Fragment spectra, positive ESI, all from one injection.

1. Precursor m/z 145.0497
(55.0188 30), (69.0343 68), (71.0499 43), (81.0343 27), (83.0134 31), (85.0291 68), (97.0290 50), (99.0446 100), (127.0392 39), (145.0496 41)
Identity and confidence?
Ion formula C6H9O4+; adduct and structure open. Estimated probability 1.00. RT 0.2 min.
Peak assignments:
  m/z 145.0496 precursor
  m/z 127.0392 C6H7O3+ loss of H2O
  m/z 99.0446 C5H7O2+ loss of CH2O2
  m/z 97.0290 C5H5O2+ loss of CH4O2
  m/z 85.0291 C4H5O2+ loss of C2H4O2
  m/z 83.0134 C4H3O2+ loss of C2H6O2
  m/z 81.0343 C5H5O+ loss of CH2O2 + H2O
  m/z 71.0499 C4H7O+ loss of C2H2O3
  m/z 69.0343 C4H5O+ loss of C2H4O3
  m/z 55.0188 C3H3O+ loss of C3H6O3

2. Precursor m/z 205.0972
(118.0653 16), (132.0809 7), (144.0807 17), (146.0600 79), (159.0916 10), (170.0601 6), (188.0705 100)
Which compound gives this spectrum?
Level 2: Tryptophan | C11H12N2O2 | [M+H]+ | NC(Cc1c[nH]c2ccccc12)C(=O)O The spectrum does not separate it from O=C(O)CNCc1c[nH]c2ccccc12. Compound class: Indoles and derivatives. RT 0.8 min.
Peak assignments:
  m/z 188.0705 C11H10NO2+ loss of NH3
  m/z 170.0601 C11H8NO+ loss of H2O + NH3
  m/z 159.0916 C10H11N2+ loss of CH2O2
  m/z 146.0600 C9H8NO+ loss of C2H5NO
  m/z 144.0807 C10H10N+ loss of CH3NO2
  m/z 132.0809 C9H10N+ loss of C2H3NO2
  m/z 118.0653 C8H8N+ loss of C3H5NO2

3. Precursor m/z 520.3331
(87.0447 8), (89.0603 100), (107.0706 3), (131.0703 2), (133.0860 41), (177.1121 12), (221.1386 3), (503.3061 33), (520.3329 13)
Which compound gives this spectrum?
Putatively undecaethylene glycol (C22H46O12, [M+NH4]+): OCCOCCOCCOCCOCCOCCOCCOCCOCCOCCOCCO. Belongs to Organic oxygen compounds > Organooxygen compounds. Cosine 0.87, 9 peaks. RT 1.4 min.
Peak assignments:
  m/z 520.3329 precursor
  m/z 503.3061 C22H47O12+ loss of NH3
  m/z 221.1386 C10H21O5+ from *CCOCCOCCOCCOCCO
  m/z 177.1121 C8H17O4+ from *CCOCCOCCOCCO
  m/z 133.0860 C6H13O3+ from *CCOCCOCCO
  m/z 131.0703 C6H11O3+
  m/z 89.0603 C4H9O2+ from *CCOCCO
  m/z 87.0447 C4H7O2+

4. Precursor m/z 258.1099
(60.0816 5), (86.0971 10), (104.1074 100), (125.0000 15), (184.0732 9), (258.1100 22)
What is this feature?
Glycero-3-phosphocholine, C8H21NO6P, [M]+, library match (level 2). SMILES C[N+](C)(C)CCOP(=O)(O)OCC(O)CO. Compound class: Lipids and lipid-like molecules / Glycerophospholipids. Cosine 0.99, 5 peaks. RT 0.3 min.
Peak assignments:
  m/z 258.1100 precursor
  m/z 184.0732 C5H15NO4P+ loss of C3H6O2
  m/z 125.0000 C2H6O4P+
  m/z 104.1074 C5H14NO+
  m/z 86.0971 C5H12N+
  m/z 60.0816 C3H10N+

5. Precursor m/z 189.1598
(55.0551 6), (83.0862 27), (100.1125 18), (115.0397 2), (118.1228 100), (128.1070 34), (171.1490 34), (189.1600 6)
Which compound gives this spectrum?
Ion formula C9H21N2O2+; adduct and structure open. Class: Carboxylic acids and derivatives. Estimated probability 1.00. RT 0.6 min.
Peak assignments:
  m/z 189.1600 precursor
  m/z 171.1490 C9H19N2O+ loss of H2O
  m/z 128.1070 C7H14NO+ loss of C2H7NO
  m/z 118.1228 C6H16NO+ loss of C3H5NO
  m/z 100.1125 C6H14N+ loss of C3H7NO2
  m/z 83.0862 C6H11+
  m/z 55.0551 C4H7+

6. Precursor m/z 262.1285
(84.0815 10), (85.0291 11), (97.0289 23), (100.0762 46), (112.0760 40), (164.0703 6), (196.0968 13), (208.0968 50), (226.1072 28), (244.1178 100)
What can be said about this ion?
Ion C11H20NO6+, likely [M+H]+ of C11H19NO6; structure open. Class: Organooxygen compounds. Estimated probability 0.98. RT 0.5 min.
Chance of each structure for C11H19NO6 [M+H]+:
  O=C1CCCCN1CC1(O)OC(CO)C(O)C1O (in silico) 12%
  CC1CCC(=O)N1CC1(O)OCC(O)C(O)C1O 7%
  O=C1CCCCN1CC1(O)OCC(O)C(O)C1O (in silico) 5%
  O=C1CCCCN1C1OC(CO)C(O)C(O)C1O 5%
  not listed 71%
Peak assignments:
  m/z 244.1178 C11H18NO5+ loss of H2O
  m/z 226.1072 C11H16NO4+ loss of 2 H2O
  m/z 208.0968 C11H14NO3+ loss of 3 H2O
  m/z 196.0968 C10H14NO3+ loss of CH6O3
  m/z 164.0703 C9H10NO2+ loss of C2H10O4
  m/z 112.0760 C6H10NO+
  m/z 100.0762 C5H10NO+
  m/z 97.0289 C5H5O2+
  m/z 85.0291 C4H5O2+
  m/z 84.0815 C5H10N+

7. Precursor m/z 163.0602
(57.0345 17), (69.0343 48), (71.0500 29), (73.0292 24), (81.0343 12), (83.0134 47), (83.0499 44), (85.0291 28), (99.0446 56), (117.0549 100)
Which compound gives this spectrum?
Ion formula C6H11O5+; adduct and structure open. Estimated probability 1.00. RT 0.0 min.
Peak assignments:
  m/z 117.0549 C5H9O3+ loss of CH2O2
  m/z 99.0446 C5H7O2+ loss of CH2O2 + H2O
  m/z 85.0291 C4H5O2+ loss of C2H6O3
  m/z 83.0499 C5H7O+ loss of CH4O4
  m/z 83.0134 C4H3O2+ loss of C2H8O3
  m/z 81.0343 C5H5O+ loss of CH6O4
  m/z 73.0292 C3H5O2+ loss of C3H6O3
  m/z 71.0500 C4H7O+ loss of C2H4O4
  m/z 69.0343 C4H5O+ loss of C2H6O4
  m/z 57.0345 C3H5O+

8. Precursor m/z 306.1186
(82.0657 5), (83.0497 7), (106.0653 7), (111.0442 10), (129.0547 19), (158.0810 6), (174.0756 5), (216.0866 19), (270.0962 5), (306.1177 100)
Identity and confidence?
Tentative composition C12H20NO8+. Another ion of the same compound would help confirm this. Estimated probability 0.64. RT 0.4 min.
Peak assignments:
  m/z 306.1177 precursor
  m/z 216.0866 C9H14NO5+ loss of C3H6O3
  m/z 174.0756 C7H12NO4+
  m/z 158.0810 C7H12NO3+
  m/z 129.0547 C6H9O3+
  m/z 111.0442 C6H7O2+
  m/z 106.0653 C7H8N+
  m/z 83.0497 C5H7O+
  m/z 82.0657 C5H8N+

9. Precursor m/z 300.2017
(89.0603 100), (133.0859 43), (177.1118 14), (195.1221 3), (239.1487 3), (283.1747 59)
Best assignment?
Best structure, with high confidence: Hexaethylene glycol, OCCOCCOCCOCCOCCOCCO (C12H26O7, [M+NH4]+). Class: Organooxygen compounds. Estimated probability 0.95. RT 0.9 min.
Chance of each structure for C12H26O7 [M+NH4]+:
  Hexaethylene glycol, OCCOCCOCCOCCOCCOCCO 95%
  not listed 5%
Peak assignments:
  m/z 283.1747 C12H27O7+ loss of NH3
  m/z 133.0859 C6H13O3+ from *CCOCCOCCO
  m/z 89.0603 C4H9O2+ from *CCOCCO

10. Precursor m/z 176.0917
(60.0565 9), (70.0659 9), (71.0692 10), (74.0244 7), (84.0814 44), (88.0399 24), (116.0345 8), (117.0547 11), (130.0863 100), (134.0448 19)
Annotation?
Ion C7H14NO4+, likely [M+H]+ of C7H13NO4; structure open. Class: Carboxylic acids and derivatives. Estimated probability 0.99. RT 0.3 min.
Peak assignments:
  m/z 134.0448 C4H8NO4+ loss of C3H6
  m/z 130.0863 C6H12NO2+ loss of CH2O2
  m/z 117.0547 C5H9O3+ loss of C2H5NO
  m/z 116.0345 C4H6NO3+ loss of C3H8O
  m/z 88.0399 C3H6NO2+ loss of C4H8O2
  m/z 84.0814 C5H10N+ loss of C2H4O4
  m/z 74.0244 C2H4NO2+
  m/z 70.0659 C4H8N+

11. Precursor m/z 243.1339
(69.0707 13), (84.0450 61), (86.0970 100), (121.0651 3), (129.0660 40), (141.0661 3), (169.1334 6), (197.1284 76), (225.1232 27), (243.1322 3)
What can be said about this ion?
Ion C11H19N2O4+, likely [M+H]+ of C11H18N2O4; structure open. Class: Carboxylic acids and derivatives. Estimated probability 0.84. RT 1.0 min.
Chance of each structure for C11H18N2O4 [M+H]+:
  3-(5-butan-2-yl-3,6-dioxopiperazin-2-yl)propanoic acid, CCC(C)C1NC(=O)C(CCC(=O)O)NC1=O 7%
  PyroglutamylIsoleucine, CCC(C)C(NC(=O)C1CCC(=O)N1)C(=O)O 6%
  Pyroglutamylleucine, CC(C)CC(NC(=O)C1CCC(=O)N1)C(=O)O 5%
  not listed 82%
Peak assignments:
  m/z 243.1322 precursor
  m/z 225.1232 C11H17N2O3+ loss of H2O
  m/z 197.1284 C10H17N2O2+ loss of CH2O2
  m/z 169.1334 C9H17N2O+ loss of C2H2O3
  m/z 129.0660 C5H9N2O2+
  m/z 86.0970 C5H12N+
  m/z 84.0450 C4H6NO+
  m/z 69.0707 C5H9+

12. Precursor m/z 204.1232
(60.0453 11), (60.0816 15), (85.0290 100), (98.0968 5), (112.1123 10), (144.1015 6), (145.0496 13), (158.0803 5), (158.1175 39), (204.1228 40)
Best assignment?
Ion formula C9H18NO4+; adduct and structure open. Estimated probability 1.00. RT 0.4 min.
Peak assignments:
  m/z 204.1228 precursor
  m/z 158.1175 C8H16NO2+ loss of CH2O2
  m/z 145.0496 C6H9O4+ loss of C3H9N
  m/z 144.1015 C7H14NO2+ loss of C2H4O2
  m/z 112.1123 C7H14N+ loss of C2H4O4
  m/z 98.0968 C6H12N+
  m/z 85.0290 C4H5O2+
  m/z 60.0816 C3H10N+
  m/z 60.0453 C2H6NO+

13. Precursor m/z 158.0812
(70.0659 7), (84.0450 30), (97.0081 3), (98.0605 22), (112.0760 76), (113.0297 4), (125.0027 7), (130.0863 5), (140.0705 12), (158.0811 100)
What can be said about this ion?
Ion formula C7H12NO3+; adduct and structure open. Class: Carboxylic acids and derivatives. Estimated probability 1.00. RT 0.6 min.
Chance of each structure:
  2-(ethylamino)pentanedioic acid, CCNC(CCC(=O)O)C(=O)O as [M+H-H2O]+ 10%
  1-ethyl-5-oxopyrrolidine-2-carboxylic acid, CCN1C(=O)CCC1C(=O)O as [M+H]+ 6%
  not listed 84%
Peak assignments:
  m/z 158.0811 precursor
  m/z 140.0705 C7H10NO2+ loss of H2O
  m/z 130.0863 C6H12NO2+ loss of CO
  m/z 112.0760 C6H10NO+ loss of CH2O2
  m/z 98.0605 C5H8NO+ loss of C2H4O2
  m/z 84.0450 C4H6NO+ loss of C3H6O2
  m/z 70.0659 C4H8N+ loss of C3H4O3

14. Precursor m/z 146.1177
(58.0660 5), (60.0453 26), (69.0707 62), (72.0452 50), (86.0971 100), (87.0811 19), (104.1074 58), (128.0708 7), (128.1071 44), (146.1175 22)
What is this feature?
Ion formula C7H16NO2+; adduct and structure open. Estimated probability 1.00. RT 0.6 min.
Peak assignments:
  m/z 146.1175 precursor
  m/z 128.1071 C7H14NO+ loss of H2O
  m/z 104.1074 C5H14NO+ loss of C2H2O
  m/z 87.0811 C5H11O+ loss of C2H5NO
  m/z 86.0971 C5H12N+ loss of C2H4O2
  m/z 72.0452 C3H6NO+ loss of C4H10O
  m/z 69.0707 C5H9+ loss of C2H7NO2
  m/z 60.0453 C2H6NO+ loss of C5H10O
  m/z 58.0660 C3H8N+ loss of C4H8O2

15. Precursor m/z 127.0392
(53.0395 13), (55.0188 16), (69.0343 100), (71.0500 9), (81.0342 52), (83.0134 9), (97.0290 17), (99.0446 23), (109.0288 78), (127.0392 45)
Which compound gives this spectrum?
Ion formula C6H7O3+; adduct and structure open. Estimated probability 1.00. RT 0.0 min.
Peak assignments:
  m/z 127.0392 precursor
  m/z 109.0288 C6H5O2+ loss of H2O
  m/z 99.0446 C5H7O2+ loss of CO
  m/z 97.0290 C5H5O2+ loss of CH2O
  m/z 83.0134 C4H3O2+ loss of C2H4O
  m/z 81.0342 C5H5O+ loss of CH2O2
  m/z 71.0500 C4H7O+ loss of C2O2
  m/z 69.0343 C4H5O+ loss of C2H2O2
  m/z 55.0188 C3H3O+ loss of C3H4O2
  m/z 53.0395 C4H5+ loss of C2H2O3

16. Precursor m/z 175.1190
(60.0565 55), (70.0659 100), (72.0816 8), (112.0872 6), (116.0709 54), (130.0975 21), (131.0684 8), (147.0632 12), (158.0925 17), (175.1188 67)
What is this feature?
Arginine, C6H14N4O2, [M+H]+, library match (level 2). SMILES N=C(N)NCCCC(N)C(=O)O. Class: Organic acids and derivatives > Carboxylic acids and derivatives. RT 0.4 min.
Peak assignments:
  m/z 175.1188 precursor
  m/z 158.0925 C6H12N3O2+ loss of NH3
  m/z 130.0975 C5H12N3O+ loss of CH3NO
  m/z 116.0709 C5H10NO2+ from *CCCC(N)C(=O)O
  m/z 112.0872 C5H10N3+ loss of CH5NO2
  m/z 72.0816 C4H10N+
  m/z 70.0659 C4H8N+

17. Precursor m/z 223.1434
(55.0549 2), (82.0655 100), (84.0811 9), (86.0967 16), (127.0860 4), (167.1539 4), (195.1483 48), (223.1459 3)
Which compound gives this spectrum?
Ion formula C12H19N2O2+; adduct and structure open. Class: Carboxylic acids and derivatives. Estimated probability 0.94. RT 1.5 min.
Peak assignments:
  m/z 223.1459 precursor
  m/z 86.0967 C5H12N+
  m/z 84.0811 C5H10N+
  m/z 82.0655 C5H8N+

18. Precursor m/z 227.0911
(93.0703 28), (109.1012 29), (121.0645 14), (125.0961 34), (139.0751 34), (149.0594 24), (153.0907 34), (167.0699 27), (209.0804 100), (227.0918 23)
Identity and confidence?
Ion C11H15O5+, likely [M+H]+ of C11H14O5; structure open. Class: Pyrans. Estimated probability 0.94. RT 1.6 min.
Peak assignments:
  m/z 227.0918 precursor
  m/z 209.0804 C11H13O4+ loss of H2O
  m/z 167.0699 C9H11O3+ loss of C2H4O2
  m/z 153.0907 C9H13O2+ loss of C2H2O3
  m/z 149.0594 C9H9O2+ loss of C2H6O3
  m/z 139.0751 C8H11O2+ loss of C3H4O3
  m/z 125.0961 C8H13O+
  m/z 121.0645 C8H9O+
  m/z 109.1012 C8H13+
  m/z 93.0703 C7H9+

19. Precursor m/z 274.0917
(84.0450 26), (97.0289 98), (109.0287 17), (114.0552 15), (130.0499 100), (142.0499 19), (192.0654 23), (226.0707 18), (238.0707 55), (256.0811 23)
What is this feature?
Ion formula C11H16NO7+; adduct and structure open. Class: Carboxylic acids and derivatives. Estimated probability 0.99. RT 0.3 min.
Chance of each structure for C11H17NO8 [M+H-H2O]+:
  N-Fructosyl pyroglutamate, O=C(O)C1CCC(=O)N1CC1(O)OC(CO)C(O)C1O 12%
  O=C(O)C1CCC(=O)N1CC1(O)OCC(O)C(O)C1O 7%
  O=C(CN1C(=O)CCC1C(=O)O)C(O)C(O)C(O)CO 4%
  not listed 77%
Peak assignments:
  m/z 238.0707 C11H12NO5+ loss of 2 H2O
  m/z 226.0707 C10H12NO5+ loss of CH4O2
  m/z 192.0654 C10H10NO3+ loss of CH6O4
  m/z 142.0499 C6H8NO3+
  m/z 130.0499 C5H8NO3+
  m/z 114.0552 C5H8NO2+
  m/z 109.0287 C6H5O2+
  m/z 97.0289 C5H5O2+
  m/z 84.0450 C4H6NO+

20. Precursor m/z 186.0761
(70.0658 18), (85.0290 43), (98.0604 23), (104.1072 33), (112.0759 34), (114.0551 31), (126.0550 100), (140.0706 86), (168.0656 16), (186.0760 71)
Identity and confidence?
Ion formula C8H12NO4+; adduct and structure open. Estimated probability 1.00. RT 0.4 min.
Peak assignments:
  m/z 186.0760 precursor
  m/z 168.0656 C8H10NO3+ loss of H2O
  m/z 140.0706 C7H10NO2+ loss of CH2O2
  m/z 126.0550 C6H8NO2+ loss of C2H4O2
  m/z 114.0551 C5H8NO2+ loss of C3H4O2
  m/z 112.0759 C6H10NO+ loss of C2H2O3
  m/z 98.0604 C5H8NO+ loss of C3H4O3
  m/z 85.0290 C4H5O2+
  m/z 70.0658 C4H8N+

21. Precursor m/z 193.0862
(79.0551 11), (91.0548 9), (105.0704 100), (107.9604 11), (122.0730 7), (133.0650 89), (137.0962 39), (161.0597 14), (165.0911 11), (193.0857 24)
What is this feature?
Ion formula C11H13O3+; adduct and structure open. Estimated probability 1.00. RT 1.7 min.
Peak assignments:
  m/z 193.0857 precursor
  m/z 165.0911 C10H13O2+ loss of CO
  m/z 161.0597 C10H9O2+ loss of CH4O
  m/z 137.0962 C9H13O+ loss of C2O2
  m/z 133.0650 C9H9O+ loss of C2H4O2
  m/z 105.0704 C8H9+ loss of C3H4O3
  m/z 91.0548 C7H7+
  m/z 79.0551 C6H7+

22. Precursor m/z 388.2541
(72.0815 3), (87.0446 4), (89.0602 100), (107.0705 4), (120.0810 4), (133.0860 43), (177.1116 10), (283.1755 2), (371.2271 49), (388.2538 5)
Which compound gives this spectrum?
Best structure, with high confidence: Octaethylene glycol, OCCOCCOCCOCCOCCOCCOCCOCCO (C16H34O9, [M+NH4]+). Class: Organooxygen compounds. Estimated probability 0.91. RT 1.0 min.
Chance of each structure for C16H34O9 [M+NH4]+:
  Octaethylene glycol, OCCOCCOCCOCCOCCOCCOCCOCCO 91%
  not listed 9%
Peak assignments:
  m/z 388.2538 precursor
  m/z 371.2271 C16H35O9+ loss of NH3
  m/z 177.1116 C8H17O4+ from *CCOCCOCCOCCO
  m/z 133.0860 C6H13O3+ from *CCOCCOCCO
  m/z 89.0602 C4H9O2+ from *CCOCCO

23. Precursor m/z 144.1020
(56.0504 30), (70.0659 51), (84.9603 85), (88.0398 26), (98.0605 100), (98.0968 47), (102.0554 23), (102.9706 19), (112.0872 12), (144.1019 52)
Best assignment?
Ion formula C7H14NO2+; adduct and structure open. Estimated probability 0.99. RT 0.4 min.
Peak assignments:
  m/z 144.1019 precursor
  m/z 102.0554 C4H8NO2+ loss of C3H6
  m/z 98.0968 C6H12N+ loss of CH2O2
  m/z 98.0605 C5H8NO+ loss of C2H6O
  m/z 88.0398 C3H6NO2+ loss of C4H8
  m/z 70.0659 C4H8N+ loss of C3H6O2
  m/z 56.0504 C3H6N+ loss of C4H8O2

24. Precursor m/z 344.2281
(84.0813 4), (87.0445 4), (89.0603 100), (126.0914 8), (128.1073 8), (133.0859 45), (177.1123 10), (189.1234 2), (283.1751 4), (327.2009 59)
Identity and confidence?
Best structure, with high confidence: heptaethylene glycol, OCCOCCOCCOCCOCCOCCOCCO (C14H30O8, [M+NH4]+). Class: Organooxygen compounds. Estimated probability 0.95. RT 0.9 min.
Chance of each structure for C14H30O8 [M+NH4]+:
  heptaethylene glycol, OCCOCCOCCOCCOCCOCCOCCO 95%
  not listed 5%
Peak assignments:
  m/z 327.2009 C14H31O8+ loss of NH3
  m/z 283.1751 C12H27O7+ from *OCCOCCOCCOCCOCCOCCO
  m/z 177.1123 C8H17O4+ from *CCOCCOCCOCCO
  m/z 133.0859 C6H13O3+ from *CCOCCOCCO
  m/z 89.0603 C4H9O2+ from *CCOCCO

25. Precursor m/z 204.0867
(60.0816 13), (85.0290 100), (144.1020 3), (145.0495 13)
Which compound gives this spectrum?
Ion formula C8H14NO5+; adduct and structure open. Estimated probability 0.92. RT 0.3 min.
Peak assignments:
  m/z 145.0495 C6H9O4+ loss of C2H5NO
  m/z 85.0290 C4H5O2+
  m/z 60.0816 C3H10N+

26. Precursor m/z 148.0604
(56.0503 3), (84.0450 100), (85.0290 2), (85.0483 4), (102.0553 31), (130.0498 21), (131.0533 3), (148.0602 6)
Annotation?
Neutral formula C5H9NO4 ([M+H]+); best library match glutamic acid, SMILES NC(CCC(=O)O)C(=O)O. Class: Organic acids and derivatives / Carboxylic acids and derivatives. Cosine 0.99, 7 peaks. RT 0.3 min.
Peak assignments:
  m/z 148.0602 precursor
  m/z 130.0498 C5H8NO3+ loss of H2O
  m/z 102.0553 C4H8NO2+ loss of CH2O2
  m/z 85.0290 C4H5O2+ loss of CH5NO2
  m/z 84.0450 C4H6NO+ loss of CH2O2 + H2O
  m/z 56.0503 C3H6N+ loss of C2H4O4

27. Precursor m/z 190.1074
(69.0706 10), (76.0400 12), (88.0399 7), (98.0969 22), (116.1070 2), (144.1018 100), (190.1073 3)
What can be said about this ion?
Ion formula C8H16NO4+; adduct and structure open. Class: Carboxylic acids and derivatives. Estimated probability 1.00. RT 0.4 min.
Peak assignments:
  m/z 190.1073 precursor
  m/z 144.1018 C7H14NO2+ loss of CH2O2
  m/z 98.0969 C6H12N+ loss of C2H4O4
  m/z 88.0399 C3H6NO2+
  m/z 76.0400 C2H6NO2+
  m/z 69.0706 C5H9+

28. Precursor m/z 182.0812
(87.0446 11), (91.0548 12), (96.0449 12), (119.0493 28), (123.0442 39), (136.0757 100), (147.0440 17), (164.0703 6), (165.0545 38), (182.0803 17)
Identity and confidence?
Ion formula C9H12NO3+; adduct and structure open. Class: Carboxylic acids and derivatives. Estimated probability 1.00. RT 0.3 min.
Peak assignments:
  m/z 182.0803 precursor
  m/z 165.0545 C9H9O3+ loss of NH3
  m/z 164.0703 C9H10NO2+ loss of H2O
  m/z 147.0440 C9H7O2+ loss of H2O + NH3
  m/z 136.0757 C8H10NO+ loss of CH2O2
  m/z 123.0442 C7H7O2+ loss of C2H5NO
  m/z 119.0493 C8H7O+ loss of CH5NO2
  m/z 96.0449 C5H6NO+ loss of C4H6O2
  m/z 91.0548 C7H7+ loss of C2H5NO3
  m/z 87.0446 C4H7O2+ loss of C5H5NO

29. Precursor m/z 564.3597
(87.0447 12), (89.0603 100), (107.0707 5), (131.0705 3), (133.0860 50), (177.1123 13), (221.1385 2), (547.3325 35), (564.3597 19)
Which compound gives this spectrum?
Level 3: C24H50O13 | [M+NH4]+ | dodecaethylene glycol or isomer | OCCOCCOCCOCCOCCOCCOCCOCCOCCOCCOCCOCCO. (Organic oxygen compounds / Organooxygen compounds). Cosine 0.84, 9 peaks. RT 1.5 min.
Peak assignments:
  m/z 564.3597 precursor
  m/z 547.3325 C24H51O13+ loss of NH3
  m/z 221.1385 C10H21O5+
  m/z 177.1123 C8H17O4+
  m/z 133.0860 C6H13O3+
  m/z 131.0705 C6H11O3+
  m/z 89.0603 C4H9O2+
  m/z 87.0447 C4H7O2+

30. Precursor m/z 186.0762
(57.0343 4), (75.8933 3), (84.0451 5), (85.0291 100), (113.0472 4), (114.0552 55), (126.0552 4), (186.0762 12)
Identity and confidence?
Ion formula C8H12NO4+; adduct and structure open. Estimated probability 0.99. RT 0.0 min.
Peak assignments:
  m/z 186.0762 precursor
  m/z 126.0552 C6H8NO2+ loss of C2H4O2
  m/z 114.0552 C5H8NO2+ loss of C3H4O2
  m/z 85.0291 C4H5O2+
  m/z 84.0451 C4H6NO+

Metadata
Organism: Solanum tuberosum
Acquired on: Orbitrap
Study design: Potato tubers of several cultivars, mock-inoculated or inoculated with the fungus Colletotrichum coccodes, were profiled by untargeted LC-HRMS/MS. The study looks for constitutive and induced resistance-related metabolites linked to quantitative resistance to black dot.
Extract: methanol with 1% acetic acid
Material: tuber skin (periderm)
MassIVE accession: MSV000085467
